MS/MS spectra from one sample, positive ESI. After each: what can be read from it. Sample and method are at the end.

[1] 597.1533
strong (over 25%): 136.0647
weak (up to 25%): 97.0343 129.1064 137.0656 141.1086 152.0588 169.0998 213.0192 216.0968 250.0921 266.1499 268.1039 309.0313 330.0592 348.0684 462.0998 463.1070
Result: Likely formula C20H25N10O10P ([M+H]+, ion C20H26N10O10P+). Likely class: Purine nucleotides. It comes off at 2.3 min.
Structure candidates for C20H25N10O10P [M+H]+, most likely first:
Nc1ncnc2c1ncn2C1OC(COP(=O)(O)OC2C(CO)OC(n3cnc4c(N)ncnc43)C2O)C(O)C1O (46%)
Nc1ncnc2c1ncn2C1OC(COP(=O)(O)OC2C(O)C(CO)OC2n2cnc3c(N)ncnc32)C(O)C1O (18%)
Nc1ncnc2c1ncn2C1OC(COP(=O)(O)OCC2OC(n3cnc4c(N)ncnc43)C(O)C2O)C(O)C1O (3%)
Nc1ncnc2c1ncn2C1OC(CO)C(OP(=O)(O)OC2C(CO)OC(n3cnc4c(N)ncnc43)C2O)C1O (3%)
other (30%)

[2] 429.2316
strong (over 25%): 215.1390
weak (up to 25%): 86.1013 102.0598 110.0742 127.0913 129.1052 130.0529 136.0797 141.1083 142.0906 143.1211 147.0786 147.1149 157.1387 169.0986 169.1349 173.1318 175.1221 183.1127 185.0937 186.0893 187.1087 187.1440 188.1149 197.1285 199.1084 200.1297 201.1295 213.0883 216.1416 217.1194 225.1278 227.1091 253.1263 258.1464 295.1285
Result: Likely formula C19H32N4O7 ([M+H]+, ion C19H33N4O7+). Likely class: Polypeptides. It comes off at 2.7 min.
Structure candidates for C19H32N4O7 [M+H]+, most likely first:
CC(C)C(N)C(=O)NC(CC(=O)O)C(=O)N1CCCC1C(=O)NC(C(=O)O)C(C)C (in silico) (14%)
CC(C)C(NC(=O)C1CCCN1C(=O)C(NC(=O)C(N)CC(=O)O)C(C)C)C(=O)O (in silico) (3%)
other (83%)
Fragment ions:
295.1285: C14H19N2O5+
217.1194: C9H17N2O4+
215.1390: C10H19N2O3+
213.0883: C9H13N2O4+
199.1084: C9H15N2O3+
197.1285: C10H17N2O2+
187.1087: C8H15N2O3+
185.0937: C11H11N3+•
169.1349: C9H17N2O+
169.0986: C8H13N2O2+

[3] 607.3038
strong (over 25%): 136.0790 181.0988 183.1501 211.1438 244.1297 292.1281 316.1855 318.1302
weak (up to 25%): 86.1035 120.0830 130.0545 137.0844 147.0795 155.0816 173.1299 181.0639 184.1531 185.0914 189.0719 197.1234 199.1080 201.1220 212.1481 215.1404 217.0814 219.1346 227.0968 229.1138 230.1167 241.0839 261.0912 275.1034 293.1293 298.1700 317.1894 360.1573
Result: Likely formula C28H42N6O9 ([M+H]+, ion C28H43N6O9+). It comes off at 2.9 min.
Structure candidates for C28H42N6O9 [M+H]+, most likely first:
CC(C)CC(NC(=O)C1CCCN1C(=O)C(CCC(N)=O)NC(=O)C(N)Cc1ccc(O)cc1)C(=O)NC(CO)C(=O)O (in silico) (8%)
CCC(C)C(NC(=O)C1CCCN1C(=O)C(CCC(N)=O)NC(=O)C(N)Cc1ccc(O)cc1)C(=O)NC(CO)C(=O)O (in silico) (5%)
other (87%)
Fragment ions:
360.1573: C18H22N3O5+
261.0912: C18H13O2+
244.1297: C10H18N3O4+
229.1138: C5H17N4O6+
217.0814: C8H13N2O5+
215.1404: C10H19N2O3+
211.1438: C11H19N2O2+
199.1080: C9H15N2O3+
197.1234: C5H17N4O4+
185.0914: C8H13N2O3+
183.1501: C10H19N2O+
173.1299: C8H17N2O2+
155.0816: C7H11N2O2+

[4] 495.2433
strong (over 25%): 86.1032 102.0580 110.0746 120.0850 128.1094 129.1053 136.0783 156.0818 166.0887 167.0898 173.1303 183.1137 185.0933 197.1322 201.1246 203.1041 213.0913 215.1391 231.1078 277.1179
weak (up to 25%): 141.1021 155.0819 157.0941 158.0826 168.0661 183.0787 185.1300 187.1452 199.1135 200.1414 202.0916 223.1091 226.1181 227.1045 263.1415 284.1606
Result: Likely formula C23H34N4O8 ([M+H]+, ion C23H35N4O8+). It comes off at 3.1 min.
Structure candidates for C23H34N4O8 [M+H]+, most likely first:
CC(C)C(N)C(=O)NC(C(=O)NC(CCC(=O)O)C(=O)NC(Cc1ccccc1)C(=O)O)C(C)O (in silico) (17%)
other (83%)
Fragment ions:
284.1606: C13H22N3O4+
277.1179: C14H17N2O4+
231.1078: C8H15N4O4+
227.1045: C10H15N2O4+
226.1181: C10H16N3O3+
223.1091: C11H15N2O3+
215.1391: C10H19N2O3+
213.0913: C14H13O2+
203.1041: C8H15N2O4+
201.1246: C9H17N2O3+
197.1322: C15H17+
187.1452: C9H19N2O2+
185.1300: C9H17N2O2+
185.0933: C8H13N2O3+
183.1137: C9H15N2O2+
183.0787: C11H9N3+•
168.0661: C8H10NO3+
156.0818: C11H10N+
155.0819: C7H11N2O2+
141.1021: C7H13N2O+

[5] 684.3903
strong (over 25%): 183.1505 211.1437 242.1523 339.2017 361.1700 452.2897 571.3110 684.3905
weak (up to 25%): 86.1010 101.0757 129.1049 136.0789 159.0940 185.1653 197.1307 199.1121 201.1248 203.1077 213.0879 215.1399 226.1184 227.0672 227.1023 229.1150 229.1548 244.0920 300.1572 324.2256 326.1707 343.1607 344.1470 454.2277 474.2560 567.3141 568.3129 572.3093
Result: Likely formula C31H53N7O10 ([M+H]+, ion C31H54N7O10+). It comes off at 3.6 min.
Fragment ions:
684.3905: precursor
572.3093: C29H42N5O7+
452.2897: C22H38N5O5+
324.2256: C12H30N5O5+
244.0920: C9H14N3O5+
229.1548: C11H21N2O3+
229.1150: C5H17N4O6+
227.1023: C10H15N2O4+
226.1184: C10H16N3O3+
215.1399: C10H19N2O3+
211.1437: C11H19N2O2+
203.1077: C13H15O2+
201.1248: C9H17N2O3+
199.1121: C14H15O+
185.1653: C10H21N2O+
183.1505: C10H19N2O+

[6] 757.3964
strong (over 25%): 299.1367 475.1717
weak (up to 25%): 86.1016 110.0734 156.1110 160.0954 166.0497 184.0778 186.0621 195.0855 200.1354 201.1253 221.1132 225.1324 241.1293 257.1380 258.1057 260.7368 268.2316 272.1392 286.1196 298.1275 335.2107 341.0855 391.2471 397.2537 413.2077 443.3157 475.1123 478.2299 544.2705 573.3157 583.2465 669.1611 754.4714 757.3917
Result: Ion C41H51F2N8O4+; neutral C41H50F2N8O4, RDBE 20; structure open. It comes off at 5.7 min.
Fragment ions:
757.3917: precursor
583.2465: C32H32FN6O4+
268.2316: C11H28F2N5+
257.1380: C6H18FN6O4+
201.1253: C7H14FN6+
186.0621: C5H8N5O3+

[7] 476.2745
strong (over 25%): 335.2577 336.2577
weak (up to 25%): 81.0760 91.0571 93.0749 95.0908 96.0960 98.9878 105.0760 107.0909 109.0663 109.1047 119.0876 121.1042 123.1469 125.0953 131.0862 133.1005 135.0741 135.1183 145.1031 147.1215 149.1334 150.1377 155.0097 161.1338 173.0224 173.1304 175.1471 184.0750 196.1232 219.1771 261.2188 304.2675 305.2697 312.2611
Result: Ion formula C23H43NO7P+; adduct and structure open. Likely class: Glycerophospholipids. It comes off at 6.0 min.
Fragment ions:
335.2577: C21H35O3+
184.0750: C12H10NO+
175.1471: C13H19+
161.1338: C12H17+
155.0097: C3H8O5P+
149.1334: C11H17+
133.1005: C10H13+
131.0862: C10H11+
125.0953: C8H13O+

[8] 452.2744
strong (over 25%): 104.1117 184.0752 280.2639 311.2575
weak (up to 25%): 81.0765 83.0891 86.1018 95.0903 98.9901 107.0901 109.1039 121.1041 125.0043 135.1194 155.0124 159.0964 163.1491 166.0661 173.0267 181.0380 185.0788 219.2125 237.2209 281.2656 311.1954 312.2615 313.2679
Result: Ion formula C21H43NO7P+; adduct and structure open. Likely class: Glycerophospholipids. It comes off at 6.1 min.
Fragment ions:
311.2575: C19H35O3+
280.2639: C18H34NO+
237.2209: C16H29O+
219.2125: C16H27+
184.0752: C12H10NO+

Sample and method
Species: Mus musculus
Instrument: maXis 4G
Preparation in this study: Samples extracted with methanol-water (7:3) with sulfadimethoxine internal standard; reverse phase C18 LC-MS on a maXis qTOF, positive electrospray.
Sample: material: duodenum; treatment: taurocholic acid gavage; extract: methanol-water (7:3)
Dataset: Bile acids gavage experiment
Tags: bile acids, mice
Repository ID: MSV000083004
